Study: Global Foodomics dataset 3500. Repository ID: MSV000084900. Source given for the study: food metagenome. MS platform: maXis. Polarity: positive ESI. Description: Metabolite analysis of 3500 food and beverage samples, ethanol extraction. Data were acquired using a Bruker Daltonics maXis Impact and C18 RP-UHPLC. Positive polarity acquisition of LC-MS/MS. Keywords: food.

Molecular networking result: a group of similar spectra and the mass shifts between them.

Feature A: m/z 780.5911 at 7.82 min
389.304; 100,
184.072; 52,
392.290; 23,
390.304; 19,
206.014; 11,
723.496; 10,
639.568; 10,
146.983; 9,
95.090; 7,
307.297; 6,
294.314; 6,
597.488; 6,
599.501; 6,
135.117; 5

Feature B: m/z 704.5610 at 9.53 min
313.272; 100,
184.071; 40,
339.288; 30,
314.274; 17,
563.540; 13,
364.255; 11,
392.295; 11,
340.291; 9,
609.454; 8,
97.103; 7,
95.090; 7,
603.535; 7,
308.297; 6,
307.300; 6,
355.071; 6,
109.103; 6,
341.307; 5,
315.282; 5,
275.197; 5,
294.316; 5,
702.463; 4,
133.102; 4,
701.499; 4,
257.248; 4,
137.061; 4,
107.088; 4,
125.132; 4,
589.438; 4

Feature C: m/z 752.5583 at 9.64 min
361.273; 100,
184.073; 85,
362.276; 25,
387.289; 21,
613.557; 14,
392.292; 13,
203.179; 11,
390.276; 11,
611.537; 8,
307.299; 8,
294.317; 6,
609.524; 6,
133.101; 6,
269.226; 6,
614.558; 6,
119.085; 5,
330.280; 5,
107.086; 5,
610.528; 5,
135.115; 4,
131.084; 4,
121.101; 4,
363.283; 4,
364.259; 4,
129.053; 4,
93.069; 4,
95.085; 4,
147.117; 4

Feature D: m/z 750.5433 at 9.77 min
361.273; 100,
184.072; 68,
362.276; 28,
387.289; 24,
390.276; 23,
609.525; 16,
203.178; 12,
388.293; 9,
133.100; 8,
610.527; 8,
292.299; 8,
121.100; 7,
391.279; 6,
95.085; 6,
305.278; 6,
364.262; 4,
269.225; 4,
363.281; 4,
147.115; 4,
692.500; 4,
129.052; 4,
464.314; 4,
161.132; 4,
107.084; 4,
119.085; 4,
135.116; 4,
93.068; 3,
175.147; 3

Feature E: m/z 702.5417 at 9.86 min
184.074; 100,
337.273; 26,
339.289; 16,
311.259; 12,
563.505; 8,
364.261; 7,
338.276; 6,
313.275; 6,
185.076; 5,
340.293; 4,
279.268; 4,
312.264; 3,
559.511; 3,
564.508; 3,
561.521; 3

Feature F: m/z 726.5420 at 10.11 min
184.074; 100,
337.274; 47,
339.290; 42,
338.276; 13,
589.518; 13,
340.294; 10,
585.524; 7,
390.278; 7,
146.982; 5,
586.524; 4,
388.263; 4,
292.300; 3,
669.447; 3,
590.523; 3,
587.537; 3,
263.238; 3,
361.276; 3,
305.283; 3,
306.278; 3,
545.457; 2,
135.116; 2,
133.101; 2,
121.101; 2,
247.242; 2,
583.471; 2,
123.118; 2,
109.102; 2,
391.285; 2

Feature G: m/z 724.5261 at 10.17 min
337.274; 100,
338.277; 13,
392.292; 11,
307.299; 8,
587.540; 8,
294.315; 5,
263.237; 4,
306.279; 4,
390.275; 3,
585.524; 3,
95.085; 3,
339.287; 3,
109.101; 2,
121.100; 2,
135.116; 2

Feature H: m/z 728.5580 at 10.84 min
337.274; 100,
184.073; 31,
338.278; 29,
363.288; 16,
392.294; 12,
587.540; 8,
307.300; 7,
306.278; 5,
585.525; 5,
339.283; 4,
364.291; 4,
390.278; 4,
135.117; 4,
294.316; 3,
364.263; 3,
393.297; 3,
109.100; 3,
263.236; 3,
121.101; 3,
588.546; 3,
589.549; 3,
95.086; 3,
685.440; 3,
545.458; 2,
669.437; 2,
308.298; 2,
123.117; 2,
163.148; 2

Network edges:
H = G +H4 (4.032)
C = H +C2 (24.000)
H = F +H2 (2.016)
A = H +C4H4 (52.033)
C = D +H2 (2.015)
C = B +C4 (47.997)
F = E +C2 (24.000)

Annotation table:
G: [M+H]+ of PE O-36:5, C41H74NO7P.
H: The ion is C41H79NO7P+. Class: Glycerophospholipids.
C: The ion is C43H79NO7P+. Class: Glycerophospholipids.
F: The ion is C41H77NO7P+. Class: Glycerophospholipids.
A: The ion is C45H83NO7P+. Class: Glycerophospholipids.
D: The ion is C43H77NO7P+. Class: Glycerophospholipids.
B: The ion is C39H79NO7P+. Class: Glycerophospholipids.
E: The ion is C39H77NO7P+. Class: Glycerophospholipids.
